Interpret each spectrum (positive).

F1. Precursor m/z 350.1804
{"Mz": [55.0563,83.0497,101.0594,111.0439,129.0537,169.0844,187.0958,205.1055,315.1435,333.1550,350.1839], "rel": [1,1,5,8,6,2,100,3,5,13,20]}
Formula only (level 4): C15H24O8, [M+NH4]+. tR 22 s.
Annotated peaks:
  101.0594 = C5H9O2+
  111.0439 = C6H7O2+
  129.0537 = C6H9O3+
  187.0958 = C9H15O4+
  315.1435 = C15H23O7+ (loss of H2O + NH3)
  333.1550 = C15H25O8+ (loss of NH3)
  350.1839 = precursor

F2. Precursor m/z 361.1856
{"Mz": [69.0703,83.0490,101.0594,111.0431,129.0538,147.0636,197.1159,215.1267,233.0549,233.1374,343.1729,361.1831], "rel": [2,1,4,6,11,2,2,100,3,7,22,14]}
Composition C17H29O8+; not identified further. tR 22 s.
Annotated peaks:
  111.0431 = C6H7O2+
  129.0538 = C6H9O3+
  215.1267 = C11H19O4+
  233.1374 = C11H21O5+
  343.1729 = C17H27O7+ (loss of H2O)
  361.1831 = precursor

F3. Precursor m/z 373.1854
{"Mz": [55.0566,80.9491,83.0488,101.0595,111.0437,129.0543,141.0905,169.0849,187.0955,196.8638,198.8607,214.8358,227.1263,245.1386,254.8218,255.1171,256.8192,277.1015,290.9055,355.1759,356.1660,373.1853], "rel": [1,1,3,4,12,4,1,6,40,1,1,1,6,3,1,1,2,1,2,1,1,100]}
Composition C18H29O8+; not identified further. tR 22 s.
Annotated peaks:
  83.0488 = C5H7O+
  101.0595 = C5H9O2+
  111.0437 = C6H7O2+
  129.0543 = C6H9O3+
  169.0849 = C9H13O3+
  187.0955 = C9H15O4+
  227.1263 = C12H19O4+
  245.1386 = C12H21O5+
  373.1853 = precursor

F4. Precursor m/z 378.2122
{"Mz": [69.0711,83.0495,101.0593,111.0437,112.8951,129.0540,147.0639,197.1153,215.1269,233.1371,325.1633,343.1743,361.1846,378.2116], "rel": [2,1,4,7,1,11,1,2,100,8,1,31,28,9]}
Ion C17H32NO8+, likely [M+NH4]+ of C17H28O8; structure open. tR 22 s.
Ranked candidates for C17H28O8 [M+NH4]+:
  CC(C)(COC(=O)CCCCC(=O)O)COC(=O)CCCCC(=O)O 0.48
  6-[5-(5-carboxypentanoyloxy)pentoxy]-6-oxohexanoic acid, O=C(O)CCCCC(=O)OCCCCCOC(=O)CCCCC(=O)O 0.11
  6-[3-(5-carboxypentanoyloxy)pentoxy]-6-oxohexanoic acid, CCC(CCOC(=O)CCCCC(=O)O)OC(=O)CCCCC(=O)O 0.06
  6-[4-(5-carboxypentanoyloxy)pentoxy]-6-oxohexanoic acid, CC(CCCOC(=O)CCCCC(=O)O)OC(=O)CCCCC(=O)O 0.05
  6-[2-(5-carboxypentanoyloxy)pentoxy]-6-oxohexanoic acid, CCCC(COC(=O)CCCCC(=O)O)OC(=O)CCCCC(=O)O 0.04
  other 0.26
Annotated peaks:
  101.0593 = C5H9O2+
  111.0437 = C6H7O2+
  129.0540 = C6H9O3+
  215.1269 = C11H19O4+
  233.1371 = C11H21O5+
  343.1743 = C17H27O7+ (loss of H2O + NH3)
  361.1846 = C17H29O8+ (loss of NH3)
  378.2116 = precursor

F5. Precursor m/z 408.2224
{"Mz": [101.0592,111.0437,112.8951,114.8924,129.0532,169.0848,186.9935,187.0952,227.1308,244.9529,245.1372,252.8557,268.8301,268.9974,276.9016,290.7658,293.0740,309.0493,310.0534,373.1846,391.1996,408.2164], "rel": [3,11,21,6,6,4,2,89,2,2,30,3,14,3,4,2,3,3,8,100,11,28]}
Ion C18H34NO9+, likely [M+NH4]+ of C18H30O9; structure open. tR 23 s.
Ranked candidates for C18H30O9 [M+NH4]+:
  CC(COC(=O)CCCCC(=O)O)OCC(C)OC(=O)CCCCC(=O)O 0.20
  CC(COCC(C)OC(=O)CCCCC(=O)O)OC(=O)CCCCC(=O)O (in silico) 0.03
  other 0.77
Annotated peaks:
  111.0437 = C6H7O2+
  187.0952 = C9H15O4+
  245.1372 = C12H21O5+
  373.1846 = C18H29O8+ (loss of H2O + NH3)

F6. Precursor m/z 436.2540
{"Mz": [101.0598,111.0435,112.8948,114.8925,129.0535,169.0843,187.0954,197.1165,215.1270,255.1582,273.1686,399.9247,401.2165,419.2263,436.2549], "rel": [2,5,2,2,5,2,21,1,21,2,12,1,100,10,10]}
Formula C20H34O9 ([M+NH4]+), rings plus double bonds: 4. No structure assigned. tR 23 s.
Annotated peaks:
  111.0435 = C6H7O2+
  129.0535 = C6H9O3+
  187.0954 = C9H15O4+
  215.1270 = C11H19O4+
  273.1686 = C14H25O5+
  401.2165 = C20H33O8+ (loss of H2O + NH3)
  419.2263 = C20H35O9+ (loss of NH3)
  436.2549 = precursor

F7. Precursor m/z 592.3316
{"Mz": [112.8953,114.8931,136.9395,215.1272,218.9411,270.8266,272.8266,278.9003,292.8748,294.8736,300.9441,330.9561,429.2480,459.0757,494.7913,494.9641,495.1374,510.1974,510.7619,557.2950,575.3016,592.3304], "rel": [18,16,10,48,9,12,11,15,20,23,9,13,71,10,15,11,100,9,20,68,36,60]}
No annotation. tR 23 s.

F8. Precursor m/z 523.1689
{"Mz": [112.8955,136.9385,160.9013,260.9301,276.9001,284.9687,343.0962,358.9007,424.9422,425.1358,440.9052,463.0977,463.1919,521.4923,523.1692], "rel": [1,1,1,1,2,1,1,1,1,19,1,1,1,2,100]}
No annotation. tR 28 s.

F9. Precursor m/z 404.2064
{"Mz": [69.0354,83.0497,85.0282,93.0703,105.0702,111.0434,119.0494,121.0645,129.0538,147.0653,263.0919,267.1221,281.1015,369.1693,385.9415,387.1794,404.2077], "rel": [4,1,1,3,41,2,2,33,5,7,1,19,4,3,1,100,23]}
Ion C22H30NO6+, likely [M+NH4]+ of C22H26O6; structure open. tR 31 s.
Ranked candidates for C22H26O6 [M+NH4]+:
  Cc1ccc(C2OC3COC(c4ccc(C)cc4)OC3C(C(O)CO)O2)cc1 0.47
  Cc1cccc(C2OC3COC(c4cccc(C)c4)OC3C(C(O)CO)O2)c1 0.06
  Cc1ccccc1C1OC2COC(c3ccccc3C)OC2C(C(O)CO)O1 0.05
  Cc1ccc(C2OCC(C3OC(c4ccc(C)cc4)OC3C(O)CO)O2)cc1 0.04
  other 0.38
Annotated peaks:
  105.0702 = C8H9+
  121.0645 = C8H9O+
  129.0538 = C6H9O3+
  147.0653 = C6H11O4+
  267.1221 = C14H19O5+
  387.1794 = C22H27O6+ (loss of NH3)
  404.2077 = precursor

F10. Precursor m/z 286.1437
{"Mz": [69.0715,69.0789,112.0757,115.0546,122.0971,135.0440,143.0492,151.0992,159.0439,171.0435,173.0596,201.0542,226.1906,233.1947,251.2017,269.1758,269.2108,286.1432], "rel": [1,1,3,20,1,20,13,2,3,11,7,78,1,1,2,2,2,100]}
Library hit: Piperine; C17H19NO3; [M+H]+; O=C(C=CC=Cc1ccc2c(c1)OCO2)N1CCCCC1. Regioisomers cannot be ruled out by MS2. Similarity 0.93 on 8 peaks. tR 42 s.
Annotated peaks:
  112.0757 = C6H10NO+
  115.0546 = C9H7+
  135.0440 = C8H7O2+
  143.0492 = C10H7O+
  159.0439 = C10H7O2+
  171.0435 = C11H7O2+
  173.0596 = C11H9O2+
  201.0542 = C12H9O3+ (loss of C5H11N)
  286.1432 = precursor

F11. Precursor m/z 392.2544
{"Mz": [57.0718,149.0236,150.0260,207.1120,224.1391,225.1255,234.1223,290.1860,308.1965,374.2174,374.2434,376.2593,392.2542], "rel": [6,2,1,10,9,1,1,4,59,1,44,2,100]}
Ion C21H34N3O4+, likely [M+H]+ of C21H33N3O4; structure open. tR 48 s.
Ranked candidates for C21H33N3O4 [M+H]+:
  CC(C)(C)C(=O)Nc1cc(NC(=O)C(C)(C)C)c(O)c(NC(=O)C(C)(C)C)c1 (in silico) 0.19
  other 0.81
Annotated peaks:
  207.1120 = C11H15N2O2+
  224.1391 = C11H18N3O2+
  290.1860 = C16H24N3O2+
  308.1965 = C16H26N3O3+ (loss of C5H8O)
  374.2434 = C21H32N3O3+ (loss of H2O)
  392.2542 = precursor

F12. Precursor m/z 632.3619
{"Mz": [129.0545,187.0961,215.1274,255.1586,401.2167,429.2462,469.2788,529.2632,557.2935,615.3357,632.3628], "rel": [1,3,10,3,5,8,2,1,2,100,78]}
Ion C31H54NO12+, likely [M+NH4]+ of C31H50O12; structure open. tR 51 s.
Annotated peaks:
  215.1274 = C11H19O4+
  401.2167 = C20H33O8+
  429.2462 = C22H37O8+
  615.3357 = C31H51O12+ (loss of NH3)
  632.3628 = precursor

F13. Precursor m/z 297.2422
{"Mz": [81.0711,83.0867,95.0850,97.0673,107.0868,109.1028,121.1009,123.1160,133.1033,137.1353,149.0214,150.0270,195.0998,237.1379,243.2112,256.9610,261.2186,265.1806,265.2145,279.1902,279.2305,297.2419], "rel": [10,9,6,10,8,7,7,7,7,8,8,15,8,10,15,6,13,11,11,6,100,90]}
Composition C18H33O3+; not identified further. tR 53 s.
Annotated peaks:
  95.0850 = C7H11+
  121.1009 = C9H13+
  123.1160 = C9H15+
  243.2112 = C18H27+ (loss of 3 H2O)
  265.2145 = C17H29O2+ (loss of CH4O)
  279.2305 = C18H31O2+ (loss of H2O)
  297.2419 = precursor

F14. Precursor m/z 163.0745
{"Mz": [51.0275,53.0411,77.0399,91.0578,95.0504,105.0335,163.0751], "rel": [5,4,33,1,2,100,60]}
Composition C10H11O2+; not identified further. May be an in-source fragment. tR 58 s.
Annotated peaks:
  105.0335 = C7H5O+ (loss of C3H6O)
  163.0751 = precursor

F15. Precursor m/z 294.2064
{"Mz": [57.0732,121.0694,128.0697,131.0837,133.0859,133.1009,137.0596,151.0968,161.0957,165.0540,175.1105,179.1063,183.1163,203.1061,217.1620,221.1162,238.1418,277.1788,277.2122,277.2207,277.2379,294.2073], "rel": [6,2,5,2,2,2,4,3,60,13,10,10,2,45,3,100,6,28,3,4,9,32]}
Composition C17H28NO3+; not identified further. tR 58 s.
Annotated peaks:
  128.0697 = C6H10NO2+
  161.0957 = C11H13O+
  165.0540 = C9H9O3+
  175.1105 = C12H15O+
  179.1063 = C11H15O2+
  221.1162 = C13H17O3+ (loss of C4H11N)
  277.1788 = C17H25O3+ (loss of NH3)
  294.2073 = precursor

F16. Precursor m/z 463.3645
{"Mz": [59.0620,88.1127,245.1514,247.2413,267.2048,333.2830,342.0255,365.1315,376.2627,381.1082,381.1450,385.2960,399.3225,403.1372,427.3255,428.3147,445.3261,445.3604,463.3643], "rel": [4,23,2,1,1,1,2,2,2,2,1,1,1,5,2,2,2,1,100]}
Not annotated. tR 59 s.

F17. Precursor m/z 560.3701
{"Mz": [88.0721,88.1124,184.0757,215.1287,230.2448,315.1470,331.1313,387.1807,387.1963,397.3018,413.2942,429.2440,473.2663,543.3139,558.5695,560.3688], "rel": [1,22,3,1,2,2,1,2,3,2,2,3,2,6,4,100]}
Not annotated. tR 59 s.

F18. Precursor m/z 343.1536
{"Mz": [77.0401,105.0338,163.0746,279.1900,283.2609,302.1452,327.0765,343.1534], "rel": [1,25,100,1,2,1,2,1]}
Composition C20H23O5+; not identified further. Likely class: Benzene and substituted derivatives. tR 61 s.
Annotated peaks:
  105.0338 = C7H5O+
  163.0746 = C10H11O2+
  343.1534 = precursor

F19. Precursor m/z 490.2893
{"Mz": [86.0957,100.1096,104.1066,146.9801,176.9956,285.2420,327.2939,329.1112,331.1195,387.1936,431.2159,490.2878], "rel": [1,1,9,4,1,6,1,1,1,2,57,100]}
C22H46NO7P, seen as [M+Na]+: LPC 14:0. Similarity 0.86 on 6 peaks. tR 64 s.
Annotated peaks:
  86.0957 = C5H12N+
  104.1066 = C5H14NO+
  285.2420 = C17H33O3+
  431.2159 = C19H37NaO7P+ (loss of C3H9N)
  490.2878 = precursor

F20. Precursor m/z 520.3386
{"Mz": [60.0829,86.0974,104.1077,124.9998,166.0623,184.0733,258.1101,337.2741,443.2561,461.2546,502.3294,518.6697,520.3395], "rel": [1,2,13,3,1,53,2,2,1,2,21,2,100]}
lysophosphatidylcholine; LPC 18:2; C26H50NO7P; [M+H]+. tR 90 s.
Annotated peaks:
  104.1077 = C5H14NO+
  124.9998 = C2H6O4P+
  184.0733 = C5H15NO4P+
  337.2741 = C21H37O3+
  502.3294 = C26H49NO6P+ (loss of H2O)
  520.3395 = precursor

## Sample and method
Organism: Homo sapiens
Preparation in this study: Serum lipid extraction.
Material: serum
Clinical group: benign multiple sclerosis
Method: LC-QTOF positive mode
Study: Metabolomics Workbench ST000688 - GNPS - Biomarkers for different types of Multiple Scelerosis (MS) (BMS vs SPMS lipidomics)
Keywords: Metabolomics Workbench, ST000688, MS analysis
